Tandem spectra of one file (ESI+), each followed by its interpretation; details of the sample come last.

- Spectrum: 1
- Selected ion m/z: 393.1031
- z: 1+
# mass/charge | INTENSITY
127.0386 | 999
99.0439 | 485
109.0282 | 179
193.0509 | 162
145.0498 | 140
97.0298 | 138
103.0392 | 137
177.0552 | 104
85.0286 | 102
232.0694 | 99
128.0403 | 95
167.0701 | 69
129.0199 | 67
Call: Ion formula C15H21O12+; adduct and structure open. Confidence 0.98. Retention 3.3 min.
Fragment ions: 85.0286: C4H5O2+ | 99.0439: C5H7O2+ | 103.0392: C4H7O3+ | 109.0282: C6H5O2+ | 127.0386: C6H7O3+ | 145.0498: C6H9O4+ | 167.0701: C9H11O3+ | 177.0552: C10H9O3+

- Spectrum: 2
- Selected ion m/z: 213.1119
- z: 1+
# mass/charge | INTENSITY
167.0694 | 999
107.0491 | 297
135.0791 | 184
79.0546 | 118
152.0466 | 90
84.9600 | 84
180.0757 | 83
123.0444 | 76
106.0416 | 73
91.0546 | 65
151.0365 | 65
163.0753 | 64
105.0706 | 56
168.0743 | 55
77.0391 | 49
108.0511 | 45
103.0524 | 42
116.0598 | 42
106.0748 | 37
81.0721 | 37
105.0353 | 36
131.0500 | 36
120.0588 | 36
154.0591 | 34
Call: Ion C11H17O4+, likely [M+H]+ of C11H16O4; structure open. Confidence 0.97. Retention 3.3 min.
Fragment ions: 77.0391: C6H5+ | 79.0546: C6H7+ | 91.0546: C7H7+ | 105.0706: C8H9+ | 107.0491: C7H7O+ | 123.0444: C7H7O2+ (C4H10O2 lost) | 163.0753: C10H11O2+ (CH6O2 lost) | 167.0694: C9H11O3+ (C2H6O lost)

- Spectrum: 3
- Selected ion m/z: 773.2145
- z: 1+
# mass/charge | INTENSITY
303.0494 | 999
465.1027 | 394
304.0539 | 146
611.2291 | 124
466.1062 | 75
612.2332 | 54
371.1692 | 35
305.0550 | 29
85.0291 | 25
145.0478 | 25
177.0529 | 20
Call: Putatively quercetin-3-O-glc-1-3-rham-1-6-glucoside (C33H40O21, [M+H]+): CC1OC(OCC2OC(Oc3c(-c4ccc(O)c(O)c4)oc4cc(O)cc(O)c4c3=O)C(O)C(O)C2O)C(O)C(OC2OC(CO)C(O)C(O)C2O)C1O Could also be CC1OC(OCC2OC(Oc3c(-c4ccc(O)c(O)c4)oc4cc(OC5OC(CO)C(O)C(O)C5O)cc(O)c4c3=O)C(O)C(O)C2O)C(O)C(O)C1O. Retention 3.4 min.
Fragment ions: 303.0494: C15H11O7+ | 465.1027: C21H21O12+

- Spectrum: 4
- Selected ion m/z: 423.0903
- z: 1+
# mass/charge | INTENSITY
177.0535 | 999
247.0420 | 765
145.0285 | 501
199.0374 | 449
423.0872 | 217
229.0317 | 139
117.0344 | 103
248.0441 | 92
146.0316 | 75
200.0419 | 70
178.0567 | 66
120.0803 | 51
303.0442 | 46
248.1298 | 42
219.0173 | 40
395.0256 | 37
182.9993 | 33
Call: Ion C17H20NaO11+, likely [M+Na]+ of C17H20O11; structure open. Confidence 0.96. Retention 3.4 min.
Chance of each structure for C17H20O11 [M+Na]+: COc1cc(C=CC(=O)OC(C(=O)O)C(O)C(OC)C(O)C(=O)O)ccc1O (0.13) | not listed (0.87)
Fragment ions: 145.0285: C9H5O2+ | 177.0535: C10H9O3+ | 229.0317: C7H10NaO7+ | 247.0420: C7H12NaO8+ | 423.0872: precursor

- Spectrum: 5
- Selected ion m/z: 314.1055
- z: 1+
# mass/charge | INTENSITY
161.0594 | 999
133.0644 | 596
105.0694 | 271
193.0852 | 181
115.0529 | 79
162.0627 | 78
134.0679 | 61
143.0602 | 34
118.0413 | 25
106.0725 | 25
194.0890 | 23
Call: Ion formula C14H20NO5S+; adduct and structure open. Confidence 0.99. Retention 3.4 min.
Fragment ions: 105.0694: C8H9+ | 133.0644: C9H9O+ | 161.0594: C10H9O2+ | 193.0852: C11H13O3+

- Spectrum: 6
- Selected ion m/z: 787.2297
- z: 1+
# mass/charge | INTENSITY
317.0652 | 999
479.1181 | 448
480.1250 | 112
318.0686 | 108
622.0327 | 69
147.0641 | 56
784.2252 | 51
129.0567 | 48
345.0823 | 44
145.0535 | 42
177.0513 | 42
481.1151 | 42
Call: Ion formula C34H43O21+; adduct and structure open. Confidence 1.00. Retention 3.6 min.
Chance of each structure: COc1cc(-c2oc3cc(OC4OC(COC5OC(C)C(O)C(O)C5O)C(O)C(O)C4O)cc(O)c3c(=O)c2OC2OC(CO)C(O)C(O)C2O)ccc1O as [M+H]+ (0.12) | COc1cc(-c2oc3cc(OC4OC(CO)C(O)C(O)C4O)cc(O)c3c(=O)c2OC2OC(COC3OC(C)C(O)C(O)C3O)C(O)C(O)C2O)ccc1O as [M+H]+ (0.08) | COc1ccc(-c2oc3cc(OC4OC(CO)C(O)C(O)C4O)cc(O)c3c(=O)c2OC2OC(COC3OC(C)C(O)C(O)C3O)C(O)C(O)C2O)cc1O as [M+H]+ (0.07) | COc1cc(-c2[o+]c3cc(O)cc(OC4OC(CO)C(O)C(O)C4O)c3cc2OC2OC(COC3OC(C)C(O)C(O)C3O)C(O)C(O)C2O)cc(O)c1O as [M]+ (0.07) | not listed (0.66)
Fragment ions: 147.0641: C6H11O4+ | 317.0652: C16H13O7+ | 345.0823: C14H17O10+ | 479.1181: C22H23O12+ | 480.1250: C22H24O12+•

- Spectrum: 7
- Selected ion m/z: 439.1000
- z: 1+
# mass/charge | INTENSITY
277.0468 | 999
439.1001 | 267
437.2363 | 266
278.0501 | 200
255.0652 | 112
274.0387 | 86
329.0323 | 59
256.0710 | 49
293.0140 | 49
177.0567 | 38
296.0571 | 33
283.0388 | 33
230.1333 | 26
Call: Ion C21H20NaO9+, likely [M+Na]+ of C21H20O9; structure open. Confidence 0.99. Retention 3.7 min.
Chance of each structure for C21H20O9 [M+Na]+: Daidzin, O=c1c(-c2ccc(O)cc2)coc2cc(OC3OC(CO)C(O)C(O)C3O)ccc12 (0.30) | not listed (0.70)
Fragment ions: 255.0652: C15H11O4+ | 277.0468: C15H10NaO4+ | 439.1001: precursor

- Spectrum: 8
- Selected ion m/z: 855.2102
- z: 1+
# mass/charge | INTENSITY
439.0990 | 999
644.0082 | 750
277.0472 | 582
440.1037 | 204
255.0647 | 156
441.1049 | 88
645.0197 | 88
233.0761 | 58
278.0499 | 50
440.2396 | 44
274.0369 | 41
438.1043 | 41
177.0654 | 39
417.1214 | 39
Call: Ion formula C42H40NaO18+; adduct and structure open. Confidence 0.98. Retention 3.7 min.
Fragment ions: 255.0647: C15H11O4+ | 277.0472: C15H10NaO4+ | 439.0990: C21H20NaO9+

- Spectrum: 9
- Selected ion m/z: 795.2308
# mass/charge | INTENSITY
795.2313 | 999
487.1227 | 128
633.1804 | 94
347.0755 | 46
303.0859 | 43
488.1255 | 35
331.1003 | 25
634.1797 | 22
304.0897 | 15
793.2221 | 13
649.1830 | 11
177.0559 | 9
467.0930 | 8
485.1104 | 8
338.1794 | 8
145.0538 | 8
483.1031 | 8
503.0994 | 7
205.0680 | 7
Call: Unassigned. Retention 3.8 min.

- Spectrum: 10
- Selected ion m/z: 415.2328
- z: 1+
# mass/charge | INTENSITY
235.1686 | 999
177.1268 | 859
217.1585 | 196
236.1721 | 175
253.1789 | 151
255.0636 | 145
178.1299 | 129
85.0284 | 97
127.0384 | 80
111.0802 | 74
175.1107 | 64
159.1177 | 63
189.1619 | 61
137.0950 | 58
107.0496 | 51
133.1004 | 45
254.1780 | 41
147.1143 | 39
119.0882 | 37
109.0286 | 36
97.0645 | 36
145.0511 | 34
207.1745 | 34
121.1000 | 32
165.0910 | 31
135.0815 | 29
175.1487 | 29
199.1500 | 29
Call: Ion C21H35O8+, likely [M+H]+ of C21H34O8; structure open. Likely class: Prenol lipids. Confidence 0.98. Retention 3.9 min.
Fragment ions: 85.0284: C4H5O2+ | 107.0496: C7H7O+ | 111.0802: C7H11O+ | 127.0384: C6H7O3+ | 133.1004: C10H13+ | 137.0950: C9H13O+ | 175.1107: C12H15O+ | 177.1268: C12H17O+ | 217.1585: C15H21O+ | 235.1686: C15H23O2+ | 253.1789: C15H25O3+

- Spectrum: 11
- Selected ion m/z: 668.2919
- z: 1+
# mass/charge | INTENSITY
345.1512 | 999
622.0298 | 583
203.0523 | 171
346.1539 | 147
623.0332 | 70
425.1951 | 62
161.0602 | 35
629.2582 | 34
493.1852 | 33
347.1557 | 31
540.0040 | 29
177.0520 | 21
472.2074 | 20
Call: Ion formula C32H46NO14+; adduct and structure open. Another ion of the same compound would help confirm this. Confidence 0.95. Retention 4.0 min.
Fragment ions: 345.1512: C26H19N+• | 425.1951: C25H29O6+

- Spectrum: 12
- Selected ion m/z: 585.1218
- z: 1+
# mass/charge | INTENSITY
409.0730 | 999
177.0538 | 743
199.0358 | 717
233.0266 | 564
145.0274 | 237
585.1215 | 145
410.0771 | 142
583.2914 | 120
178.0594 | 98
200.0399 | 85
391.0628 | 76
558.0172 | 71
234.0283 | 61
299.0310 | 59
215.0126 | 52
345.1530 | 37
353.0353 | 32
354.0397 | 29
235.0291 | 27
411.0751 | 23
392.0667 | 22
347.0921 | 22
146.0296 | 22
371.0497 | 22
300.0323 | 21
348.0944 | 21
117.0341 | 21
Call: Ion C26H26NaO14+, likely [M+Na]+ of C26H26O14; structure open. Likely class: Organooxygen compounds. Confidence 0.99. Retention 4.0 min.
Chance of each structure for C26H26O14 [M+Na]+: COc1cc(C=CC(=O)OC(C(=O)O)C(O)C(OC(=O)C=Cc2ccc(O)c(OC)c2)C(O)C(=O)O)ccc1O (0.24) | COc1cc(C=CC(=O)OC(C(=O)O)C(O)C(O)C(OC(=O)C=Cc2ccc(O)c(OC)c2)C(=O)O)ccc1O (in silico) (0.14) | not listed (0.62)
Fragment ions: 145.0274: C9H5O2+ | 177.0538: C10H9O3+ | 199.0358: C10H8NaO3+ | 233.0266: C6H10NaO8+ | 391.0628: C16H16NaO10+ | 409.0730: C16H18NaO11+ | 585.1215: precursor

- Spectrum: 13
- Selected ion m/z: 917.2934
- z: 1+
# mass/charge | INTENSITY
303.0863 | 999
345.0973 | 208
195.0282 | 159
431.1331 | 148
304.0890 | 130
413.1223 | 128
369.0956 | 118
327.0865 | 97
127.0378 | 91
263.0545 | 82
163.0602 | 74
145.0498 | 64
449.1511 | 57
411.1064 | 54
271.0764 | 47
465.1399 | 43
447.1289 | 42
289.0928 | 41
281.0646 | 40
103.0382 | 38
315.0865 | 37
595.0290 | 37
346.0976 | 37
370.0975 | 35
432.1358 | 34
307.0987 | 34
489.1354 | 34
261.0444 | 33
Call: Ion C40H53O24+, likely [M+H]+ of C40H52O24; structure open. Confidence 0.96. Retention 4.1 min.
Fragment ions: 127.0378: C6H7O3+ | 145.0498: C6H9O4+ | 163.0602: C6H11O5+ | 195.0282: C9H7O5+ | 263.0545: C13H11O6+ | 303.0863: C16H15O6+ | 327.0865: C18H15O6+ | 345.0973: C18H17O7+ | 369.0956: C20H17O7+ | 411.1064: C22H19O8+ | 413.1223: C22H21O8+ | 431.1331: C22H23O9+ | 447.1289: C22H23O10+ | 465.1399: C22H25O11+

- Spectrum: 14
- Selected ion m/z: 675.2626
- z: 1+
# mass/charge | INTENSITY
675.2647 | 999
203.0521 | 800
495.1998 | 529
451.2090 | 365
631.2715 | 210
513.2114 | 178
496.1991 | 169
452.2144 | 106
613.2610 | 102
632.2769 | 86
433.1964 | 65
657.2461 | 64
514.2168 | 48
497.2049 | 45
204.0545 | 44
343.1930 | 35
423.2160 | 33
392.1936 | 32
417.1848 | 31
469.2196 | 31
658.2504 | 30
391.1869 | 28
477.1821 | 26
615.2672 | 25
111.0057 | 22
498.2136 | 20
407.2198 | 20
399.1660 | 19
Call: Ion C32H44NaO14+, likely [M+Na]+ of C32H44O14; structure open. Confidence 0.96. Retention 4.2 min.
Fragment ions: 203.0521: C6H12NaO6+ | 423.2160: C26H31O5+ | 433.1964: C25H30NaO5+ | 495.1998: C26H32NaO8+ | 513.2114: C28H33O9+ | 613.2610: C31H42NaO11+ (CH2O3 lost) | 631.2715: C31H44NaO12+ (CO2 lost) | 675.2647: precursor

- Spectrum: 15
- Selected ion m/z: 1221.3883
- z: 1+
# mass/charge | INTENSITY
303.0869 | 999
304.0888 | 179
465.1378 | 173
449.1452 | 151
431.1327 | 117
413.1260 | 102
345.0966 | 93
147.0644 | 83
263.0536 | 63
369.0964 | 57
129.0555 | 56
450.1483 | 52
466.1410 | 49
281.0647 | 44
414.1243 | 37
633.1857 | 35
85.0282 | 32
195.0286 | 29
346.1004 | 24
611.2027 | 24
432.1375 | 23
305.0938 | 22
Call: Ion formula C56H69O30+; adduct and structure open. Likely class: Flavonoids. Confidence 1.00. Retention 4.2 min.
Chance of each structure for C28H34O15 [2M+H]+: Hesperidin, COc1ccc(C2CC(=O)c3c(O)cc(OC4OC(COC5OC(C)C(O)C(O)C5O)C(O)C(O)C4O)cc3O2)cc1O (0.30) | Neohesperidin, COc1ccc(C2CC(=O)c3c(O)cc(OC4OC(CO)C(O)C(O)C4OC4OC(C)C(O)C(O)C4O)cc3O2)cc1O (0.15) | Clematin, COc1cc(C2CC(=O)c3c(O)cc(OC4OC(COC5OC(C)C(O)C(O)C5O)C(O)C(O)C4O)cc3O2)ccc1O (0.04) | not listed (0.51)
Fragment ions: 147.0644: C6H11O4+ | 263.0536: C13H11O6+ | 281.0647: C13H13O7+ | 303.0869: C16H15O6+ | 345.0966: C18H17O7+ | 369.0964: C20H17O7+ | 431.1327: C22H23O9+ | 449.1452: C22H25O10+ | 465.1378: C22H25O11+

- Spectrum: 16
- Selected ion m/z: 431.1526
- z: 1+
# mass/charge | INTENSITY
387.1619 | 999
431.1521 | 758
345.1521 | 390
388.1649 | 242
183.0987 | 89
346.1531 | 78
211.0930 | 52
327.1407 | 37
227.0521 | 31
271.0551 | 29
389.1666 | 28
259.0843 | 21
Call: Ion C17H28NaO11+, likely [M+Na]+ of C17H28O11; structure open. Confidence 0.97. Retention 4.3 min.
Fragment ions: 183.0987: C8H16NaO3+ | 211.0930: C9H16NaO4+ | 345.1521: C14H26NaO8+ (C3H2O3 lost) | 387.1619: C16H28NaO9+ (CO2 lost) | 431.1521: precursor

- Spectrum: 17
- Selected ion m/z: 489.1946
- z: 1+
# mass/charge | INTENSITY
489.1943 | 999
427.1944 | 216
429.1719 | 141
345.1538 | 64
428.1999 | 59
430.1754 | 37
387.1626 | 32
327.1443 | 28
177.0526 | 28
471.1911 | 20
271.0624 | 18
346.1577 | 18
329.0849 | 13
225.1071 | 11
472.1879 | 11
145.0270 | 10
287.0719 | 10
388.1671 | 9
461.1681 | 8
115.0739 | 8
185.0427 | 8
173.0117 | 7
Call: Ion C20H34NaO12+, likely [M+Na]+ of C20H34O12; structure open. Confidence 0.98. Retention 4.4 min.
Fragment ions: 177.0526: C8H10NaO3+ | 287.0719: C10H16NaO8+ | 327.1443: C16H23O7+ | 329.0849: C12H18NaO9+ | 345.1538: C16H25O8+ | 427.1944: C19H32NaO9+ (CH2O3 lost) | 429.1719: C18H30NaO10+ (C2H4O2 lost) | 489.1943: precursor

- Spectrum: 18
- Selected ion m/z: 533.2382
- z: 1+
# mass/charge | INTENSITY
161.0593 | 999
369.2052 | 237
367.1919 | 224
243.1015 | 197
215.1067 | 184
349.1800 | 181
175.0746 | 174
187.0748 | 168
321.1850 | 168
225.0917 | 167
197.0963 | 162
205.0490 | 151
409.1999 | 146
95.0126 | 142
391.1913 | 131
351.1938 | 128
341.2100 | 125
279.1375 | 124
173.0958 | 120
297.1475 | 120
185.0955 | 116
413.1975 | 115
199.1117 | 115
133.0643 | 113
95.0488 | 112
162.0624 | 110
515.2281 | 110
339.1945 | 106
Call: Ion formula C28H37O10+; adduct and structure open. Confidence 0.99. Retention 4.4 min.
Fragment ions: 95.0126: C5H3O2+ | 95.0488: C6H7O+ | 133.0643: C9H9O+ | 161.0593: C10H9O2+ | 173.0958: C12H13O+ | 175.0746: C11H11O2+ | 185.0955: C13H13O+ | 187.0748: C12H11O2+ | 197.0963: C14H13O+ | 199.1117: C14H15O+ | 205.0490: C11H9O4+ | 215.1067: C14H15O2+ | 243.1015: C15H15O3+ | 279.1375: C19H19O2+ | 297.1475: C19H21O3+ | 321.1850: C22H25O2+ | 339.1945: C22H27O3+ | 341.2100: C22H29O3+ | 349.1800: C23H25O3+ | 351.1938: C23H27O3+ | 369.2052: C23H29O4+ | 391.1913: C25H27O4+ | 409.1999: C25H29O5+ | 515.2281: C28H35O9+ (H2O lost)

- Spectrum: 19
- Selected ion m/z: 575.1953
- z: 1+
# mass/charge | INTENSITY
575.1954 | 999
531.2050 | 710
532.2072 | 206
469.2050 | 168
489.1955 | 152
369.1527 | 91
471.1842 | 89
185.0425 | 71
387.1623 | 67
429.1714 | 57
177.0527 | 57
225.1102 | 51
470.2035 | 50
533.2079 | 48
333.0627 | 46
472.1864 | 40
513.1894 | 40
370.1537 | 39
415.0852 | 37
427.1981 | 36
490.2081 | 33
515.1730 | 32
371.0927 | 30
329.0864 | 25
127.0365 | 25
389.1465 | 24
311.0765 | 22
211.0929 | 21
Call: Ion C23H36NaO15+, likely [M+Na]+ of C23H36O15; structure open. Confidence 0.97. Retention 4.6 min.
Fragment ions: 177.0527: C8H10NaO3+ | 185.0425: C6H10NaO5+ | 225.1102: C10H18NaO4+ | 371.0927: C14H20NaO10+ | 387.1623: C16H28NaO9+ | 415.0852: C15H20NaO12+ | 429.1714: C18H30NaO10+ | 469.2050: C21H34NaO10+ | 515.1730: C21H32NaO13+ (C2H4O2 lost) | 531.2050: C22H36NaO13+ (CO2 lost) | 575.1954: precursor

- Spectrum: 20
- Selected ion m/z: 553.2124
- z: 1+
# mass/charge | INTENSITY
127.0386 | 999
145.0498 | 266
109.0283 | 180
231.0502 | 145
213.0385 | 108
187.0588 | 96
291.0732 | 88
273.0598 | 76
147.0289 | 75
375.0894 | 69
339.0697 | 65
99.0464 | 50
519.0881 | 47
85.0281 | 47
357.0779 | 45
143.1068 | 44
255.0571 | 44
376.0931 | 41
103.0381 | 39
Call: Ion C23H37O15+, likely [M+H]+ of C23H36O15; structure open. Confidence 0.97. Retention 4.7 min.
Fragment ions: 85.0281: C4H5O2+ | 109.0283: C6H5O2+ | 127.0386: C6H7O3+ | 143.1068: C8H15O2+ | 145.0498: C6H9O4+ | 147.0289: C5H7O5+ | 187.0588: C8H11O5+ | 213.0385: C9H9O6+ | 231.0502: C9H11O7+ | 273.0598: C11H13O8+

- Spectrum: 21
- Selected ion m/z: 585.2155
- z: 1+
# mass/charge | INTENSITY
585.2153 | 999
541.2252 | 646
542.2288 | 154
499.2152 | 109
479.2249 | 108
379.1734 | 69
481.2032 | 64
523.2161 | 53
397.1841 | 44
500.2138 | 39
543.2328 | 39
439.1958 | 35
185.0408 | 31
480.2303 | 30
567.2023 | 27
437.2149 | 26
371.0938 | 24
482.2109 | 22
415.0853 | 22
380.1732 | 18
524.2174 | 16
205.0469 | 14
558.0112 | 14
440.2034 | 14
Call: Ion C25H38NaO14+, likely [M+Na]+ of C25H38O14; structure open. Confidence 0.99. Retention 4.7 min.
Fragment ions: 185.0408: C6H10NaO5+ | 439.1958: C22H31O9+ | 479.2249: C23H36NaO9+ | 481.2032: C22H34NaO10+ | 499.2152: C22H36NaO11+ (C3H2O3 lost) | 523.2161: C24H36NaO11+ (CH2O3 lost) | 541.2252: C24H38NaO12+ (CO2 lost) | 567.2023: C25H36NaO13+ (H2O lost) | 585.2153: precursor

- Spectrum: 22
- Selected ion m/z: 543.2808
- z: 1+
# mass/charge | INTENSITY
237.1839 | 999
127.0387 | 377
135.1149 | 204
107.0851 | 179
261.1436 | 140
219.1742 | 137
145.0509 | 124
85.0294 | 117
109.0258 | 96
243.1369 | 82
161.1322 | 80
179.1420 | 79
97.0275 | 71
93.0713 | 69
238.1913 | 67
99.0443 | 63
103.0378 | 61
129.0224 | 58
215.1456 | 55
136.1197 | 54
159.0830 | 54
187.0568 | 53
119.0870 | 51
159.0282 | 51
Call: Ion formula C27H43O11+; adduct and structure open. Confidence 0.98. Retention 4.8 min.
Fragment ions: 97.0275: C5H5O2+ | 99.0443: C5H7O2+ | 103.0378: C4H7O3+ | 107.0851: C8H11+ | 127.0387: C6H7O3+ | 159.0282: C6H7O5+ | 161.1322: C12H17+ | 179.1420: C12H19O+ | 219.1742: C15H23O+ | 237.1839: C15H25O2+ | 243.1369: C16H19O2+

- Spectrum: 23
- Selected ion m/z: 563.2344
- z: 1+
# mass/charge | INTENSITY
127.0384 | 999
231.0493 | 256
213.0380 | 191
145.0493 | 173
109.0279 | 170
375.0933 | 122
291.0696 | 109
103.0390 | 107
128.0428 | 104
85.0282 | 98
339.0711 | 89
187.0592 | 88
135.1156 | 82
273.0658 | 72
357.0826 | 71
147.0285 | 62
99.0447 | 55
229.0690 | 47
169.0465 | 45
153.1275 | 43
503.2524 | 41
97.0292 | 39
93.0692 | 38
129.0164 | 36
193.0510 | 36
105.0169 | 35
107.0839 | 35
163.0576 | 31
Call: Ion C25H39O14+, likely [M+H]+ of C25H38O14; structure open. Confidence 0.95. Retention 4.8 min.
Fragment ions: 85.0282: C4H5O2+ | 99.0447: C5H7O2+ | 103.0390: C4H7O3+ | 109.0279: C6H5O2+ | 127.0384: C6H7O3+ | 135.1156: C10H15+ | 145.0493: C6H9O4+ | 147.0285: C5H7O5+ | 153.1275: C10H17O+ | 187.0592: C8H11O5+ | 213.0380: C9H9O6+ | 231.0493: C9H11O7+ | 291.0696: C11H15O9+

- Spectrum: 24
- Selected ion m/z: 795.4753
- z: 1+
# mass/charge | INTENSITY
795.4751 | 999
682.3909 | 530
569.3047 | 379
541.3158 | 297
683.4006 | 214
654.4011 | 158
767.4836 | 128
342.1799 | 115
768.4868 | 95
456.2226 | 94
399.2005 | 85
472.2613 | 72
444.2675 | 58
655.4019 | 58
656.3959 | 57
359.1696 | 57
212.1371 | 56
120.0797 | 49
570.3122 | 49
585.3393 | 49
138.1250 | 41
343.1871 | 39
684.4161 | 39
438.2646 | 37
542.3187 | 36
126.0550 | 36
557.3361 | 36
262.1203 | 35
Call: Ion C41H63N8O8+, likely [M+H]+ of C41H62N8O8; structure open. Confidence 0.98. Retention 6.1 min.
Chance of each structure for C41H62N8O8 [M+H]+: CC(C)CC1N=C(O)C(CC(C)C)N=C(O)C(CC(C)C)N=C(O)CN=C(O)CN=C(O)C(Cc2ccccc2)N=C(O)C2CCCN2C(=O)C2CCCN2C1=O (0.20) | CCC(C)C1N=C(O)C(CC(C)C)N=C(O)C(CC(C)C)N=C(O)CN=C(O)CN=C(O)C(Cc2ccccc2)N=C(O)C2CCCN2C(=O)C2CCCN2C1=O (in silico) (0.05) | CCC(C)C1N=C(O)C(CC(C)C)N=C(O)CN=C(O)CN=C(O)C(Cc2ccccc2)N=C(O)C2CCCN2C(=O)C2CCCN2C(=O)C(CC(C)C)N=C1O (in silico) (0.05) | CCC(C)C1N=C(O)CN=C(O)CN=C(O)C(Cc2ccccc2)N=C(O)C2CCCN2C(=O)C2CCCN2C(=O)C(CC(C)C)N=C(O)C(CC(C)C)N=C1O (in silico) (0.03) | not listed (0.67)
Fragment ions: 120.0797: C8H10N+ | 126.0550: C6H8NO2+ | 212.1371: C8H16N6O+• | 342.1799: C19H24N3O3+ | 456.2226: C23H30N5O5+ | 682.3909: C35H52N7O7+ | 795.4751: precursor

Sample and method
Source given for the study: food metagenome
MS platform: maXis
Sample: extract: ethanol; material: food and beverage; method: C18 RP-UHPLC, Bruker maXis Impact Q-TOF, positive mode LC-MS/MS
Project: Global Foodomics dataset 3500
Keywords: food
